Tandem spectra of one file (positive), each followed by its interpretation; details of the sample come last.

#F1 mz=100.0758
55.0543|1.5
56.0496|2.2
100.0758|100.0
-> The ion is C5H10NO+. It comes off at 3.4 min. Energy setting: 35.
Annotated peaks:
  100.0758 C5H10NO+ (precursor)
  56.0496 C3H6N+ (C2H4O lost)
  55.0543 C4H7+ (CH3NO lost)

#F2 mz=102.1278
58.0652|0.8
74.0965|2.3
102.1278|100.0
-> Ion C6H16N+, likely [M+H]+ of C6H15N; structure open. Likely class: Organonitrogen compounds. It comes off at 3.5 min. Energy setting: 35.
Chance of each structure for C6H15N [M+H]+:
  Triethylamine, CCN(CC)CC (45%)
  something else (55%)
Annotated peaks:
  102.1278 C6H16N+ (precursor)
  74.0965 C4H12N+ (C2H4 lost)
  58.0652 C3H8N+ (C3H8 lost)

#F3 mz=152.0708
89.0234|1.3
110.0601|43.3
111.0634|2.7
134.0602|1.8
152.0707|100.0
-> The ion is C8H10NO2+. May be an in-source fragment. It comes off at 3.5 min. Energy setting: 35.
Annotated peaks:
  152.0707 C8H10NO2+ (precursor)
  134.0602 C8H8NO+ (H2O lost)
  110.0601 C6H8NO+ (C2H2O lost)

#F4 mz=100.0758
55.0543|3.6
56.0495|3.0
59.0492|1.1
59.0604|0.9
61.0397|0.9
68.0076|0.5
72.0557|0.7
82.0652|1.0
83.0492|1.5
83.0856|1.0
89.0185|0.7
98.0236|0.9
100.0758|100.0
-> The ion is C5H10NO+. It comes off at 3.5 min. Energy setting: 35.
Annotated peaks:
  100.0758 C5H10NO+ (precursor)
  83.0492 C5H7O+ (NH3 lost)
  82.0652 C5H8N+ (H2O lost)
  59.0492 C3H7O+ (C2H3N lost)
  56.0495 C3H6N+ (C2H4O lost)
  55.0543 C4H7+ (CH3NO lost)

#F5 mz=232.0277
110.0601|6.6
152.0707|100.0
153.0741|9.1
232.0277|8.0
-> Best structure, with high confidence: Paracetamol sulfate, CC(=O)Nc1ccc(OS(=O)(=O)O)cc1 (C8H9NO5S, [M+H]+). Likely class: Organic sulfuric acids and derivatives. It comes off at 3.4 min. Energy setting: 35.
Chance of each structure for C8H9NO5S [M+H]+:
  Paracetamol sulfate, CC(=O)Nc1ccc(OS(=O)(=O)O)cc1 (91%)
  something else (9%)
Annotated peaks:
  232.0277 C8H10NO5S+ (precursor)
  152.0707 C8H10NO2+ from *Oc1ccc(NC(C)=O)cc1
  110.0601 C6H8NO+

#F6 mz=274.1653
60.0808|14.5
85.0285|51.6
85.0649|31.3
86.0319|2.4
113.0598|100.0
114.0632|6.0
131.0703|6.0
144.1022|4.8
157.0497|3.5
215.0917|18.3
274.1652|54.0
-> acylcarnitine; CAR 6:1;O; C13H23NO5; [M+H]+. Only the carbons, unsaturation and extra oxygens of the chain are known. It comes off at 3.5 min. Energy setting: 35.
Annotated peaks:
  274.1652 C13H24NO5+ (precursor)
  215.0917 C10H15O5+ (C3H9N lost)
  144.1022 C7H14NO2+
  131.0703 C6H11O3+
  113.0598 C6H9O2+
  85.0649 C5H9O+
  85.0285 C4H5O2+
  60.0808 C3H10N+

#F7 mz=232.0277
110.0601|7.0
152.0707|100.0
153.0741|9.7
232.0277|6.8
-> Best structure, with high confidence: Paracetamol sulfate, CC(=O)Nc1ccc(OS(=O)(=O)O)cc1 (C8H9NO5S, [M+H]+). Likely class: Organic sulfuric acids and derivatives. It comes off at 3.4 min. Energy setting: 35.
Chance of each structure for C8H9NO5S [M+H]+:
  Paracetamol sulfate, CC(=O)Nc1ccc(OS(=O)(=O)O)cc1 (91%)
  something else (9%)
Annotated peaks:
  232.0277 C8H10NO5S+ (precursor)
  152.0707 C8H10NO2+ from *Oc1ccc(NC(C)=O)cc1
  110.0601 C6H8NO+

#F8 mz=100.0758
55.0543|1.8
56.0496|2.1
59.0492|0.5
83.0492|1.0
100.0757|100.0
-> The ion is C5H10NO+. It comes off at 3.4 min. Energy setting: 35.
Annotated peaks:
  100.0757 C5H10NO+ (precursor)
  83.0492 C5H7O+ (NH3 lost)
  59.0492 C3H7O+ (C2H3N lost)
  56.0496 C3H6N+ (C2H4O lost)
  55.0543 C4H7+ (CH3NO lost)

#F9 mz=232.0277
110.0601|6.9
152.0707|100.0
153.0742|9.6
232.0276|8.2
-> Best structure, with high confidence: Paracetamol sulfate, CC(=O)Nc1ccc(OS(=O)(=O)O)cc1 (C8H9NO5S, [M+H]+). Likely class: Organic sulfuric acids and derivatives. It comes off at 3.4 min. Energy setting: 35.
Chance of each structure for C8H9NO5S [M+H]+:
  Paracetamol sulfate, CC(=O)Nc1ccc(OS(=O)(=O)O)cc1 (91%)
  something else (9%)
Annotated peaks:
  232.0276 C8H10NO5S+ (precursor)
  152.0707 C8H10NO2+ from *Oc1ccc(NC(C)=O)cc1
  110.0601 C6H8NO+

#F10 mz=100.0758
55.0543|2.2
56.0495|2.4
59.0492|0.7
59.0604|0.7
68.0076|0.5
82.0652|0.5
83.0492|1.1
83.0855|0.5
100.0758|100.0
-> The ion is C5H10NO+. It comes off at 3.5 min. Energy setting: 35.
Annotated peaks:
  100.0758 C5H10NO+ (precursor)
  83.0492 C5H7O+ (NH3 lost)
  82.0652 C5H8N+ (H2O lost)
  59.0492 C3H7O+ (C2H3N lost)
  56.0495 C3H6N+ (C2H4O lost)
  55.0543 C4H7+ (CH3NO lost)

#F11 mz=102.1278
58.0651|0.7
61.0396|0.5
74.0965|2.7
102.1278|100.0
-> Ion C6H16N+, likely [M+H]+ of C6H15N; structure open. Likely class: Organonitrogen compounds. It comes off at 3.4 min. Energy setting: 35.
Chance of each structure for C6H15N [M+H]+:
  Triethylamine, CCN(CC)CC (53%)
  something else (47%)
Annotated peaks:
  102.1278 C6H16N+ (precursor)
  74.0965 C4H12N+ (C2H4 lost)
  58.0651 C3H8N+ (C3H8 lost)

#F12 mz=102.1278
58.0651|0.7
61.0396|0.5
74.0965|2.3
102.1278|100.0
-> Ion C6H16N+, likely [M+H]+ of C6H15N; structure open. Likely class: Organonitrogen compounds. It comes off at 3.5 min. Energy setting: 35.
Chance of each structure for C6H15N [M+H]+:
  Triethylamine, CCN(CC)CC (53%)
  something else (47%)
Annotated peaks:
  102.1278 C6H16N+ (precursor)
  74.0965 C4H12N+ (C2H4 lost)
  58.0651 C3H8N+ (C3H8 lost)

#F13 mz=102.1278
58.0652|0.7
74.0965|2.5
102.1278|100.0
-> Ion C6H16N+, likely [M+H]+ of C6H15N; structure open. Likely class: Organonitrogen compounds. It comes off at 3.5 min. Energy setting: 35.
Chance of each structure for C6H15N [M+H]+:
  Triethylamine, CCN(CC)CC (45%)
  something else (55%)
Annotated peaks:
  102.1278 C6H16N+ (precursor)
  74.0965 C4H12N+ (C2H4 lost)
  58.0652 C3H8N+ (C3H8 lost)

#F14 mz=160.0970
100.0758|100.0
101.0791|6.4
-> Ion C7H14NO3+, likely [M+H]+ of C7H13NO3; structure open. It comes off at 3.4 min. Energy setting: 35.
Chance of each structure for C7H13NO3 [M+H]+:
  C2:0 N-Acyl 5-aminovaleric acid, CC(=O)NCCCCC(=O)O (36%)
  something else (64%)
Annotated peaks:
  100.0758 C5H10NO+ (C2H4O2 lost)

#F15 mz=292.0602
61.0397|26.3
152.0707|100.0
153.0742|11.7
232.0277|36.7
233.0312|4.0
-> Ion formula probably C9H14N3O6S+. It comes off at 3.5 min. Energy setting: 35.
Annotated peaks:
  232.0277 C8H10NO5S+ (CH4N2O lost)
  152.0707 C8H10NO2+

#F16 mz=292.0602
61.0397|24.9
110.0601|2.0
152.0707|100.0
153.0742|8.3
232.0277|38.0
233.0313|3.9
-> Ion formula probably C9H14N3O6S+. It comes off at 3.5 min. Energy setting: 35.
Annotated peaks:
  232.0277 C8H10NO5S+ (CH4N2O lost)
  152.0707 C8H10NO2+

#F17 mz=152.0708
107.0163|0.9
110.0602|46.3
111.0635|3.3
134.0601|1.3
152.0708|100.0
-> The ion is C8H10NO2+. May be an in-source fragment. It comes off at 3.4 min. Energy setting: 35.
Annotated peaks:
  152.0708 C8H10NO2+ (precursor)
  110.0602 C6H8NO+ (C2H2O lost)

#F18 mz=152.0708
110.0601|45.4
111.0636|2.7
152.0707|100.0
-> The ion is C8H10NO2+. May be an in-source fragment. It comes off at 3.5 min. Energy setting: 35.
Annotated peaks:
  152.0707 C8H10NO2+ (precursor)
  110.0601 C6H8NO+ (C2H2O lost)

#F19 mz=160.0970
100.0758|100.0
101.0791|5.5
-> Ion C7H14NO3+, likely [M+H]+ of C7H13NO3; structure open. It comes off at 3.4 min. Energy setting: 35.
Chance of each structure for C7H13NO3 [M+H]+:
  C2:0 N-Acyl 5-aminovaleric acid, CC(=O)NCCCCC(=O)O (36%)
  something else (64%)
Annotated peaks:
  100.0758 C5H10NO+ (C2H4O2 lost)

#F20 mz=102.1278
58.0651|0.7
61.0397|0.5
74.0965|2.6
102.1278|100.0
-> Ion C6H16N+, likely [M+H]+ of C6H15N; structure open. Likely class: Organonitrogen compounds. It comes off at 3.5 min. Energy setting: 35.
Chance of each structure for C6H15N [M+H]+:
  Triethylamine, CCN(CC)CC (53%)
  something else (47%)
Annotated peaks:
  102.1278 C6H16N+ (precursor)
  74.0965 C4H12N+ (C2H4 lost)
  58.0651 C3H8N+ (C3H8 lost)

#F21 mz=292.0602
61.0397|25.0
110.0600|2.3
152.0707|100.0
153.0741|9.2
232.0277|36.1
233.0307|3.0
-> Ion formula probably C9H14N3O6S+. It comes off at 3.5 min. Energy setting: 35.
Annotated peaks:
  232.0277 C8H10NO5S+ (CH4N2O lost)
  152.0707 C8H10NO2+

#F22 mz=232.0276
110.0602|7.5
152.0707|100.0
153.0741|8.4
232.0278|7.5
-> Best structure, with high confidence: Paracetamol sulfate, CC(=O)Nc1ccc(OS(=O)(=O)O)cc1 (C8H9NO5S, [M+H]+). Likely class: Organic sulfuric acids and derivatives. It comes off at 3.5 min. Energy setting: 35.
Chance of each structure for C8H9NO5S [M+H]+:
  Paracetamol sulfate, CC(=O)Nc1ccc(OS(=O)(=O)O)cc1 (91%)
  something else (9%)
Annotated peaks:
  232.0278 C8H10NO5S+ (precursor)
  152.0707 C8H10NO2+ from *Oc1ccc(NC(C)=O)cc1
  110.0602 C6H8NO+

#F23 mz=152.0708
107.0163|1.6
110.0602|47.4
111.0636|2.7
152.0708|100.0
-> The ion is C8H10NO2+. May be an in-source fragment. It comes off at 3.4 min. Energy setting: 35.
Annotated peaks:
  152.0708 C8H10NO2+ (precursor)
  110.0602 C6H8NO+ (C2H2O lost)

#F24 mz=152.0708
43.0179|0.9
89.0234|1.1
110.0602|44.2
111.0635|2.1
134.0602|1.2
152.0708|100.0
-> The ion is C8H10NO2+. May be an in-source fragment. It comes off at 3.5 min. Energy setting: 35.
Annotated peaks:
  152.0708 C8H10NO2+ (precursor)
  110.0602 C6H8NO+ (C2H2O lost)

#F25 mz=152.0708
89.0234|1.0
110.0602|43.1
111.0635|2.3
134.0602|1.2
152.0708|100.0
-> The ion is C8H10NO2+. May be an in-source fragment. It comes off at 3.4 min. Energy setting: 35.
Annotated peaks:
  152.0708 C8H10NO2+ (precursor)
  110.0602 C6H8NO+ (C2H2O lost)

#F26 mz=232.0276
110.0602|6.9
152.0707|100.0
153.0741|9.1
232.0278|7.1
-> Best structure, with high confidence: Paracetamol sulfate, CC(=O)Nc1ccc(OS(=O)(=O)O)cc1 (C8H9NO5S, [M+H]+). Likely class: Organic sulfuric acids and derivatives. It comes off at 3.5 min. Energy setting: 35.
Chance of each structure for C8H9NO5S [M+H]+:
  Paracetamol sulfate, CC(=O)Nc1ccc(OS(=O)(=O)O)cc1 (91%)
  something else (9%)
Annotated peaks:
  232.0278 C8H10NO5S+ (precursor)
  152.0707 C8H10NO2+ from *Oc1ccc(NC(C)=O)cc1
  110.0602 C6H8NO+

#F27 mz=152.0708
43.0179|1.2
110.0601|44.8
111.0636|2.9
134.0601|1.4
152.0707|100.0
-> The ion is C8H10NO2+. May be an in-source fragment. It comes off at 3.5 min. Energy setting: 35.
Annotated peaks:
  152.0707 C8H10NO2+ (precursor)
  110.0601 C6H8NO+ (C2H2O lost)

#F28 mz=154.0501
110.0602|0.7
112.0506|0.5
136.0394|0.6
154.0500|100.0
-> The ion is C7H8NO3+. It comes off at 3.4 min. Energy setting: 35.
Annotated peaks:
  154.0500 C7H8NO3+ (precursor)
  136.0394 C7H6NO2+ (H2O lost)
  110.0602 C6H8NO+ (CO2 lost)

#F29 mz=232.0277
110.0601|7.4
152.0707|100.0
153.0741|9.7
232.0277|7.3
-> Best structure, with high confidence: Paracetamol sulfate, CC(=O)Nc1ccc(OS(=O)(=O)O)cc1 (C8H9NO5S, [M+H]+). Likely class: Organic sulfuric acids and derivatives. It comes off at 3.5 min. Energy setting: 35.
Chance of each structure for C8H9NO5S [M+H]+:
  Paracetamol sulfate, CC(=O)Nc1ccc(OS(=O)(=O)O)cc1 (91%)
  something else (9%)
Annotated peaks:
  232.0277 C8H10NO5S+ (precursor)
  152.0707 C8H10NO2+ from *Oc1ccc(NC(C)=O)cc1
  110.0601 C6H8NO+

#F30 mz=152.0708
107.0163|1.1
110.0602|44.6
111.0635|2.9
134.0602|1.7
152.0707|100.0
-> The ion is C8H10NO2+. May be an in-source fragment. It comes off at 3.5 min. Energy setting: 35.
Annotated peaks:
  152.0707 C8H10NO2+ (precursor)
  110.0602 C6H8NO+ (C2H2O lost)

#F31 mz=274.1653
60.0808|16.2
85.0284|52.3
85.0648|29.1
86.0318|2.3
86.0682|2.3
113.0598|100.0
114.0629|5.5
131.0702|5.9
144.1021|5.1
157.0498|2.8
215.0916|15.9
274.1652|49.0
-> [M+H]+ of CAR 6:1;O, C13H23NO5 (rule-based lipid annotation). Only the carbons, unsaturation and extra oxygens of the chain are known. It comes off at 3.5 min. Energy setting: 35.
Annotated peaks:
  274.1652 C13H24NO5+ (precursor)
  215.0916 C10H15O5+ (C3H9N lost)
  144.1021 C7H14NO2+
  131.0702 C6H11O3+
  113.0598 C6H9O2+
  85.0648 C5H9O+
  85.0284 C4H5O2+
  60.0808 C3H10N+

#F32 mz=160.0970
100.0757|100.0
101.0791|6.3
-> Ion C7H14NO3+, likely [M+H]+ of C7H13NO3; structure open. It comes off at 3.4 min. Energy setting: 35.
Chance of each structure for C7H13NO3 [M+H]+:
  C2:0 N-Acyl 5-aminovaleric acid, CC(=O)NCCCCC(=O)O (36%)
  something else (64%)
Annotated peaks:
  100.0757 C5H10NO+ (C2H4O2 lost)

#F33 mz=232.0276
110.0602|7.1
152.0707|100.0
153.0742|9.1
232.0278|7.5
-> Best structure, with high confidence: Paracetamol sulfate, CC(=O)Nc1ccc(OS(=O)(=O)O)cc1 (C8H9NO5S, [M+H]+). Likely class: Organic sulfuric acids and derivatives. It comes off at 3.5 min. Energy setting: 35.
Chance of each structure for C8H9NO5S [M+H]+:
  Paracetamol sulfate, CC(=O)Nc1ccc(OS(=O)(=O)O)cc1 (91%)
  something else (9%)
Annotated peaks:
  232.0278 C8H10NO5S+ (precursor)
  152.0707 C8H10NO2+ from *Oc1ccc(NC(C)=O)cc1
  110.0602 C6H8NO+

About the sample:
Acquired on: Thermo Orbitrap Exploris 480
Preparation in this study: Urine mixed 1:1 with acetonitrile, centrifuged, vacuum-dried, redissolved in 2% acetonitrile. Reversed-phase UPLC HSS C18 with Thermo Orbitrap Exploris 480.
Run type: pooled QC
Sample: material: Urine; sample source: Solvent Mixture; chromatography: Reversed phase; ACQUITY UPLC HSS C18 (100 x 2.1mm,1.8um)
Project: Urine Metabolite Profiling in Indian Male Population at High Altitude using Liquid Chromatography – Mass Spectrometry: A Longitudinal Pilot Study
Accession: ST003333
